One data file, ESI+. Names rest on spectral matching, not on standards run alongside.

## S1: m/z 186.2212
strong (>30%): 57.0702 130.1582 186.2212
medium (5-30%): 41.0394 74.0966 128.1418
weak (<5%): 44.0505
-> Putatively Tributylamine (C12H27N, [M+H]+): CCCCN(CCCC)CCCC. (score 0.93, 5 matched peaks).
Assigned peaks: m/z 186.2212 C12H28N+ precursor; m/z 130.1582 C8H20N+ loss of C4H8; m/z 74.0966 C4H12N+; m/z 57.0702 C4H9+

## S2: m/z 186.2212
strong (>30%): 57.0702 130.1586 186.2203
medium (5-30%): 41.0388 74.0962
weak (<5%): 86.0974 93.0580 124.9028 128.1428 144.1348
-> [M+H]+ of Tributylamine (C12H27N); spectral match. CCCCN(CCCC)CCCC. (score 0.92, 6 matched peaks).
Assigned peaks: m/z 186.2203 C12H28N+ precursor; m/z 130.1586 C8H20N+ loss of C4H8; m/z 128.1428 C8H18N+ loss of C4H10; m/z 74.0962 C4H12N+; m/z 57.0702 C4H9+

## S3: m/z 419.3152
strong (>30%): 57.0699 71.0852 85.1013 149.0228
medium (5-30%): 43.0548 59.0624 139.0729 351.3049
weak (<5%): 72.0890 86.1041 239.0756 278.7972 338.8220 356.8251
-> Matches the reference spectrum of Bis(3,5,5-trimethylhexyl) phthalate. Formula C26H42O4, ion [M+H]+, structure CC(CCOC(=O)c1ccccc1C(=O)OCCC(C)CC(C)(C)C)CC(C)(C)C. Stereochemistry is not determined. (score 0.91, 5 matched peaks).
Assigned peaks: m/z 149.0228 C8H5O3+; m/z 85.1013 C6H13+; m/z 71.0852 C5H11+; m/z 57.0699 C4H9+; m/z 43.0548 C3H7+

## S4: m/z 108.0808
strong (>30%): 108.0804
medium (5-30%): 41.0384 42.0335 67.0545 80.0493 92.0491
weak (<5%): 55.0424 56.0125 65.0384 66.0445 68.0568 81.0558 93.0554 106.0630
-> C7H9N, [M+H]+: 2,6-Dimethylpyridine or an isomer (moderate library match). Cc1cccc(C)n1. Class: Organoheterocyclic compounds / Pyridines and derivatives. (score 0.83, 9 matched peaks).
Assigned peaks: m/z 108.0804 C7H10N+ precursor; m/z 92.0491 C6H6N+ loss of CH4; m/z 80.0493 C5H6N+ loss of C2H4; m/z 67.0545 C5H7+ loss of C2H3N; m/z 65.0384 C5H5+ loss of C2H5N; m/z 42.0335 C2H4N+ loss of C5H6; m/z 41.0384 C3H5+ loss of C4H5N

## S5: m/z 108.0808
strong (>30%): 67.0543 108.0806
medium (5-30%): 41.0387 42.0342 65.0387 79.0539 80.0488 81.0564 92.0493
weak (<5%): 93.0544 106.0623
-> 2,6-Dimethylpyridine, C7H9N, [M+H]+, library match (level 2). SMILES Cc1cccc(C)n1. Class: Pyridines and derivatives. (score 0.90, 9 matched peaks).
Assigned peaks: m/z 108.0806 C7H10N+ precursor; m/z 92.0493 C6H6N+ loss of CH4; m/z 80.0488 C5H6N+ loss of C2H4; m/z 79.0539 C6H7+ loss of CH3N; m/z 67.0543 C5H7+ loss of C2H3N; m/z 65.0387 C5H5+ loss of C2H5N; m/z 42.0342 C2H4N+ loss of C5H6; m/z 41.0387 C3H5+ loss of C4H5N

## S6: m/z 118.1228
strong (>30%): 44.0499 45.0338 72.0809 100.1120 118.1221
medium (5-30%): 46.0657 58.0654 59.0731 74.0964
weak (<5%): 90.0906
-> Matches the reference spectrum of N,N-Diethylethanolamine. Formula C6H15NO, ion [M+H]+, structure CCN(CC)CCO. Class: Organonitrogen compounds. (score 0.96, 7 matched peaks).
Assigned peaks: m/z 118.1221 C6H16NO+ precursor; m/z 100.1120 C6H14N+ loss of H2O; m/z 74.0964 C4H12N+ loss of C2H4O; m/z 72.0809 C4H10N+ loss of C2H6O; m/z 58.0654 C3H8N+ loss of C3H8O; m/z 46.0657 C2H8N+ loss of C4H8O; m/z 45.0338 C2H5O+ loss of C4H11N; m/z 44.0499 C2H6N+ loss of C4H10O

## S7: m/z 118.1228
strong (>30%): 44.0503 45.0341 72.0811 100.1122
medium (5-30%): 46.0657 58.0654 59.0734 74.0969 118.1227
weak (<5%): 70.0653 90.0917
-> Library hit: N,N-Diethylethanolamine; C6H15NO; [M+H]+; CCN(CC)CCO. Class: Organic nitrogen compounds > Organonitrogen compounds. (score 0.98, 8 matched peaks).
Assigned peaks: m/z 118.1227 C6H16NO+ precursor; m/z 100.1122 C6H14N+ loss of H2O; m/z 74.0969 C4H12N+ loss of C2H4O; m/z 72.0811 C4H10N+ loss of C2H6O; m/z 70.0653 C4H8N+ loss of C2H8O; m/z 58.0654 C3H8N+ loss of C3H8O; m/z 46.0657 C2H8N+ loss of C4H8O; m/z 45.0341 C2H5O+ loss of C4H11N; m/z 44.0503 C2H6N+ loss of C4H10O

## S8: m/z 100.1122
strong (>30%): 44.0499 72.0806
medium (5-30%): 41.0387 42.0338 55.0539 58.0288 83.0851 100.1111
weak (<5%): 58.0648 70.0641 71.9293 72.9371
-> Likely formula C6H13N ([M+H]+, ion C6H14N+). (p = 0.97).
Assigned peaks: m/z 100.1111 C6H14N+ precursor; m/z 83.0851 C6H11+ loss of NH3; m/z 72.0806 C4H10N+ loss of C2H4; m/z 58.0648 C3H8N+ loss of C3H6; m/z 55.0539 C4H7+ loss of C2H7N; m/z 44.0499 C2H6N+ loss of C4H8; m/z 42.0338 C2H4N+ loss of C4H10; m/z 41.0387 C3H5+ loss of C3H9N
Structure candidates for C6H13N [M+H]+, most likely first: CC1CCCCN1 (0.13); Cyclohexylamine, NC1CCCCC1 (0.06); 2,5-dimethylpyrrolidine, CC1CCC(C)N1 (0.03); none of these (0.78)

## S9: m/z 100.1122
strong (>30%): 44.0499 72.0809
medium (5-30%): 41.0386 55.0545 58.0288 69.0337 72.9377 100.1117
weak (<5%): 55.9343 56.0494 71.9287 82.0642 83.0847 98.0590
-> Likely formula C6H13N ([M+H]+, ion C6H14N+). (p = 0.97).
Assigned peaks: m/z 100.1117 C6H14N+ precursor; m/z 83.0847 C6H11+ loss of NH3; m/z 72.0809 C4H10N+ loss of C2H4; m/z 55.0545 C4H7+ loss of C2H7N; m/z 44.0499 C2H6N+ loss of C4H8; m/z 41.0386 C3H5+ loss of C3H9N
Structure candidates for C6H13N [M+H]+, most likely first: CC1CCCCN1 (0.13); Cyclohexylamine, NC1CCCCC1 (0.06); 2,5-dimethylpyrrolidine, CC1CCC(C)N1 (0.03); none of these (0.78)

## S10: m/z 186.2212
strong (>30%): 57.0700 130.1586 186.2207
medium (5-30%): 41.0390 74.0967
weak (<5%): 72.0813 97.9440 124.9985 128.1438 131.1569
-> Neutral formula C12H27N ([M+H]+); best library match Tributylamine, SMILES CCCCN(CCCC)CCCC. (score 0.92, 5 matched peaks).
Assigned peaks: m/z 186.2207 C12H28N+ precursor; m/z 130.1586 C8H20N+ loss of C4H8; m/z 128.1438 C8H18N+ loss of C4H10; m/z 74.0967 C4H12N+; m/z 72.0813 C4H10N+; m/z 57.0700 C4H9+

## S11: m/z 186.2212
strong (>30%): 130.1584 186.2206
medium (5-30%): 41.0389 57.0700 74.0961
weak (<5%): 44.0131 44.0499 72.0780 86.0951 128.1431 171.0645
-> Ion formula C12H28N+; adduct and structure open. Likely class: Organonitrogen compounds. (p = 1.00).
Assigned peaks: m/z 186.2206 C12H28N+ precursor; m/z 130.1584 C8H20N+ loss of C4H8; m/z 128.1431 C8H18N+ loss of C4H10; m/z 74.0961 C4H12N+; m/z 57.0700 C4H9+; m/z 41.0389 C3H5+

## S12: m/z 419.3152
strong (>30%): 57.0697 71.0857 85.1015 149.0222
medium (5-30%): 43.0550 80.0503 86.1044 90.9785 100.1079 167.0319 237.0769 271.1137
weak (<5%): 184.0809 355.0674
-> Putatively Bis(3,5,5-trimethylhexyl) phthalate (C26H42O4, [M+H]+): C(C)(CCOC(=O)c1ccccc1C(=O)OCCC(C)CC(C)(C)C)CC(C)(C)C Could also be Maxacalcitol (C=C1C(=CC=C2CCCC3(C)C2CCC3C(C)OCCC(C)(C)O)CC(O)CC1O). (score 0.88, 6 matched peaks).
Assigned peaks: m/z 149.0222 C8H5O3+; m/z 85.1015 C6H13+; m/z 71.0857 C5H11+; m/z 57.0697 C4H9+; m/z 43.0550 C3H7+

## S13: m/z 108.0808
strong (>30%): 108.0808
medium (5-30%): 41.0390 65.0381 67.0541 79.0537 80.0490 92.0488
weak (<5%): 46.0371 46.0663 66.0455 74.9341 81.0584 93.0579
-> C7H9N, seen as [M+H]+. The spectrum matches 2,6-Dimethylpyridine, Cc1cccc(C)n1 (MSI level 2). Compound class: Pyridines and derivatives. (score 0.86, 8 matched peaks).
Assigned peaks: m/z 108.0808 C7H10N+ precursor; m/z 92.0488 C6H6N+ loss of CH4; m/z 80.0490 C5H6N+ loss of C2H4; m/z 79.0537 C6H7+ loss of CH3N; m/z 67.0541 C5H7+ loss of C2H3N; m/z 65.0381 C5H5+ loss of C2H5N; m/z 41.0390 C3H5+ loss of C4H5N

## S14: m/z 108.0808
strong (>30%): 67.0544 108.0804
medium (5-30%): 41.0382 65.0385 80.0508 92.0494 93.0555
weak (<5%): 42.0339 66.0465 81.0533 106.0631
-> Neutral formula C7H9N ([M+H]+); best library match 2,6-Dimethylpyridine, SMILES Cc1cccc(C)n1. (Organoheterocyclic compounds > Pyridines and derivatives). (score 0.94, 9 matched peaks).
Assigned peaks: m/z 108.0804 C7H10N+ precursor; m/z 92.0494 C6H6N+ loss of CH4; m/z 67.0544 C5H7+ loss of C2H3N; m/z 65.0385 C5H5+ loss of C2H5N; m/z 42.0339 C2H4N+ loss of C5H6; m/z 41.0382 C3H5+ loss of C4H5N

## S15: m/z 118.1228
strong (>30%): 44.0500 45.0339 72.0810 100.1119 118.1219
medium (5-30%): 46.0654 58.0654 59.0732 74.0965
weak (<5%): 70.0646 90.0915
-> N,N-Diethylethanolamine, C6H15NO, [M+H]+, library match (level 2). SMILES CCN(CC)CCO. Belongs to Organic nitrogen compounds > Organonitrogen compounds. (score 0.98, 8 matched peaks).
Assigned peaks: m/z 118.1219 C6H16NO+ precursor; m/z 100.1119 C6H14N+ loss of H2O; m/z 74.0965 C4H12N+ loss of C2H4O; m/z 72.0810 C4H10N+ loss of C2H6O; m/z 70.0646 C4H8N+ loss of C2H8O; m/z 58.0654 C3H8N+ loss of C3H8O; m/z 46.0654 C2H8N+ loss of C4H8O; m/z 45.0339 C2H5O+ loss of C4H11N; m/z 44.0500 C2H6N+ loss of C4H10O

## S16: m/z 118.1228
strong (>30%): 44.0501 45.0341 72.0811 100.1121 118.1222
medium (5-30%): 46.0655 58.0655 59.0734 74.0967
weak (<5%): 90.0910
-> [M+H]+ of N,N-Diethylethanolamine (C6H15NO); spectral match. CCN(CC)CCO. Belongs to Organic nitrogen compounds / Organonitrogen compounds. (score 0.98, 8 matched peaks).
Assigned peaks: m/z 118.1222 C6H16NO+ precursor; m/z 100.1121 C6H14N+ loss of H2O; m/z 74.0967 C4H12N+ loss of C2H4O; m/z 72.0811 C4H10N+ loss of C2H6O; m/z 58.0655 C3H8N+ loss of C3H8O; m/z 46.0655 C2H8N+ loss of C4H8O; m/z 45.0341 C2H5O+ loss of C4H11N; m/z 44.0501 C2H6N+ loss of C4H10O

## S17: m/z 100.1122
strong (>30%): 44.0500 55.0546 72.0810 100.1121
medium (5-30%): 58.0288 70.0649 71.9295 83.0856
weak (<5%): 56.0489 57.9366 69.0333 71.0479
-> Likely formula C6H13N ([M+H]+, ion C6H14N+). (p = 0.97).
Assigned peaks: m/z 100.1121 C6H14N+ precursor; m/z 83.0856 C6H11+ loss of NH3; m/z 72.0810 C4H10N+ loss of C2H4; m/z 70.0649 C4H8N+ loss of C2H6; m/z 55.0546 C4H7+ loss of C2H7N; m/z 44.0500 C2H6N+ loss of C4H8
Structure candidates for C6H13N [M+H]+, most likely first: CC1CCCCN1 (0.13); Cyclohexylamine, NC1CCCCC1 (0.06); 2,5-dimethylpyrrolidine, CC1CCC(C)N1 (0.03); none of these (0.78)

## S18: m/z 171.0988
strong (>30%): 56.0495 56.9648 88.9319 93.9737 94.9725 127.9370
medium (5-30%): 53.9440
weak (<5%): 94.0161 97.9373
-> Unknown.

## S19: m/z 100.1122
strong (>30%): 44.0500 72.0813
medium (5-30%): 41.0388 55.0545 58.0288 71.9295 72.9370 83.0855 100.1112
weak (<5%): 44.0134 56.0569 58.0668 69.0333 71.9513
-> Likely formula C6H13N ([M+H]+, ion C6H14N+). (p = 0.97).
Assigned peaks: m/z 100.1112 C6H14N+ precursor; m/z 83.0855 C6H11+ loss of NH3; m/z 72.0813 C4H10N+ loss of C2H4; m/z 55.0545 C4H7+ loss of C2H7N; m/z 44.0500 C2H6N+ loss of C4H8; m/z 41.0388 C3H5+ loss of C3H9N
Structure candidates for C6H13N [M+H]+, most likely first: CC1CCCCN1 (0.13); Cyclohexylamine, NC1CCCCC1 (0.06); 2,5-dimethylpyrrolidine, CC1CCC(C)N1 (0.03); none of these (0.78)

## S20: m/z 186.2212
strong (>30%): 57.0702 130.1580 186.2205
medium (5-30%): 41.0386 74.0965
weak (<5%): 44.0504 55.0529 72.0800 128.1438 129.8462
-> [M+H]+, C12H27N, CCCCN(CCCC)CCCC, Tributylamine [level 2]. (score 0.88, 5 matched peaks).
Assigned peaks: m/z 186.2205 C12H28N+ precursor; m/z 130.1580 C8H20N+ loss of C4H8; m/z 128.1438 C8H18N+ loss of C4H10; m/z 74.0965 C4H12N+; m/z 72.0800 C4H10N+; m/z 57.0702 C4H9+

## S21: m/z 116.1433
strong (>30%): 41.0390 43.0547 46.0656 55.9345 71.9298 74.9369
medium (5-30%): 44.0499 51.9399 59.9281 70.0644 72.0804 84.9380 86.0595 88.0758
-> Likely formula C7H17N ([M+H]+, ion C7H18N+). Likely class: Organonitrogen compounds. (p = 0.91).
Assigned peaks: m/z 72.0804 C4H10N+ loss of C3H8; m/z 46.0656 C2H8N+ loss of C5H10; m/z 44.0499 C2H6N+ loss of C5H12; m/z 43.0547 C3H7+ loss of C4H11N; m/z 41.0390 C3H5+ loss of C4H13N
Structure candidates for C7H17N [M+H]+, most likely first: N,N-dimethylpentan-1-amine, CCCCCN(C)C (0.10); none of these (0.90)

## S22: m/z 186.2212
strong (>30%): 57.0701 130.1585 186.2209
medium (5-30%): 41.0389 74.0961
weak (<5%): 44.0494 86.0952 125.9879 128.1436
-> Tributylamine, C12H27N, [M+H]+, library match (level 2). SMILES CCCCN(CCCC)CCCC. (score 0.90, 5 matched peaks).
Assigned peaks: m/z 186.2209 C12H28N+ precursor; m/z 130.1585 C8H20N+ loss of C4H8; m/z 128.1436 C8H18N+ loss of C4H10; m/z 74.0961 C4H12N+; m/z 57.0701 C4H9+

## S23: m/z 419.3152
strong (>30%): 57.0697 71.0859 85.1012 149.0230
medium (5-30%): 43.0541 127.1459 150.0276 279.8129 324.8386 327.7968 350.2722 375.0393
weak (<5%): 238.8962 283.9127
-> Level 2: Bis(3,5,5-trimethylhexyl) phthalate | C26H42O4 | [M+H]+ | CC(CCOC(=O)c1ccccc1C(=O)OCCC(C)CC(C)(C)C)CC(C)(C)C Isomers are not excluded. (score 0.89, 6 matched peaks).
Assigned peaks: m/z 149.0230 C8H5O3+; m/z 85.1012 C6H13+; m/z 71.0859 C5H11+; m/z 57.0697 C4H9+; m/z 43.0541 C3H7+

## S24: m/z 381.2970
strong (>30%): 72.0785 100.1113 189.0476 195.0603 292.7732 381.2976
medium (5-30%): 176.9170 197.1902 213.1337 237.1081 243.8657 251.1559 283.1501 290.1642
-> Not annotated.

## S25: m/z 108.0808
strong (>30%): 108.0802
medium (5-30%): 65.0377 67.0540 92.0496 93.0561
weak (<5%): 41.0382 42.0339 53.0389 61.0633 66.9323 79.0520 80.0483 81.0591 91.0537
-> Tentative: 2,6-Dimethylpyridine (C7H9N, [M+H]+), Cc1cccc(C)n1, or a close isomer. Could also be 3,5-Dimethylpyridine (Cc1cncc(C)c1). (Pyridines and derivatives). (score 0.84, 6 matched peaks).
Assigned peaks: m/z 108.0802 C7H10N+ precursor; m/z 93.0561 C6H7N+•; m/z 92.0496 C6H6N+ loss of CH4; m/z 80.0483 C5H6N+ loss of C2H4; m/z 67.0540 C5H7+ loss of C2H3N; m/z 65.0377 C5H5+ loss of C2H5N

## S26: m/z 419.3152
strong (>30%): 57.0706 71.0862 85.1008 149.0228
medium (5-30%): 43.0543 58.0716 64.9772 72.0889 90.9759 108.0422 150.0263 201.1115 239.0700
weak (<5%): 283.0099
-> C26H42O4, seen as [M+H]+. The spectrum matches Bis(3,5,5-trimethylhexyl) phthalate, CC(CCOC(=O)c1ccccc1C(=O)OCCC(C)CC(C)(C)C)CC(C)(C)C (MSI level 2). The isomer Diisononyl phthalate (CC(C)CCCCCCOC(=O)c1ccccc1C(=O)OCCCCCCC(C)C) fits about as well. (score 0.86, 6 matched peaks).
Assigned peaks: m/z 149.0228 C8H5O3+; m/z 85.1008 C6H13+; m/z 71.0862 C5H11+; m/z 57.0706 C4H9+; m/z 43.0543 C3H7+

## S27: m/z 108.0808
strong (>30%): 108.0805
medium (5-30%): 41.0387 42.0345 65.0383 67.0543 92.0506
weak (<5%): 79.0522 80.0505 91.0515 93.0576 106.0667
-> Level 2: 2,6-Dimethylpyridine | C7H9N | [M+H]+ | c1(C)cccc(C)n1. Compound class: Organoheterocyclic compounds > Pyridines and derivatives. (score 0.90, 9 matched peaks).
Assigned peaks: m/z 108.0805 C7H10N+ precursor; m/z 93.0576 C6H7N+•; m/z 67.0543 C5H7+ loss of C2H3N; m/z 65.0383 C5H5+ loss of C2H5N; m/z 42.0345 C2H4N+ loss of C5H6; m/z 41.0387 C3H5+ loss of C4H5N

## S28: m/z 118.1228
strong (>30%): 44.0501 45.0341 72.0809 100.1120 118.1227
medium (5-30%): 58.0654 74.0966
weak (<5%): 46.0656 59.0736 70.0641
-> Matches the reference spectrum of N,N-Diethylethanolamine. Formula C6H15NO, ion [M+H]+, structure CCN(CC)CCO. Belongs to Organonitrogen compounds. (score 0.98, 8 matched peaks).
Assigned peaks: m/z 118.1227 C6H16NO+ precursor; m/z 100.1120 C6H14N+ loss of H2O; m/z 74.0966 C4H12N+ loss of C2H4O; m/z 72.0809 C4H10N+ loss of C2H6O; m/z 70.0641 C4H8N+ loss of C2H8O; m/z 58.0654 C3H8N+ loss of C3H8O; m/z 46.0656 C2H8N+ loss of C4H8O; m/z 45.0341 C2H5O+ loss of C4H11N; m/z 44.0501 C2H6N+ loss of C4H10O

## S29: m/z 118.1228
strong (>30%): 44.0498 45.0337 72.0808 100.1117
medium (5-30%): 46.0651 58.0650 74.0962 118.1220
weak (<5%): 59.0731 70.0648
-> N,N-Diethylethanolamine, C6H15NO, [M+H]+, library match (level 2). SMILES CCN(CC)CCO. Belongs to Organic nitrogen compounds / Organonitrogen compounds. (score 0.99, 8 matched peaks).
Assigned peaks: m/z 118.1220 C6H16NO+ precursor; m/z 100.1117 C6H14N+ loss of H2O; m/z 74.0962 C4H12N+ loss of C2H4O; m/z 72.0808 C4H10N+ loss of C2H6O; m/z 70.0648 C4H8N+ loss of C2H8O; m/z 58.0650 C3H8N+ loss of C3H8O; m/z 46.0651 C2H8N+ loss of C4H8O; m/z 45.0337 C2H5O+ loss of C4H11N; m/z 44.0498 C2H6N+ loss of C4H10O

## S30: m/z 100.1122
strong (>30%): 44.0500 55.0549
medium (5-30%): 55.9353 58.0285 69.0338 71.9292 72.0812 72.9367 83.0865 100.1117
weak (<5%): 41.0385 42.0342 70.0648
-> Likely formula C6H13N ([M+H]+, ion C6H14N+). (p = 0.97).
Assigned peaks: m/z 100.1117 C6H14N+ precursor; m/z 72.0812 C4H10N+ loss of C2H4; m/z 55.0549 C4H7+ loss of C2H7N; m/z 44.0500 C2H6N+ loss of C4H8
Structure candidates for C6H13N [M+H]+, most likely first: CC1CCCCN1 (0.13); Cyclohexylamine, NC1CCCCC1 (0.06); 2,5-dimethylpyrrolidine, CC1CCC(C)N1 (0.03); none of these (0.78)

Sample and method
Sample origin: Homo sapiens
Acquired on: 6545 Q-TOF LC/MS
Study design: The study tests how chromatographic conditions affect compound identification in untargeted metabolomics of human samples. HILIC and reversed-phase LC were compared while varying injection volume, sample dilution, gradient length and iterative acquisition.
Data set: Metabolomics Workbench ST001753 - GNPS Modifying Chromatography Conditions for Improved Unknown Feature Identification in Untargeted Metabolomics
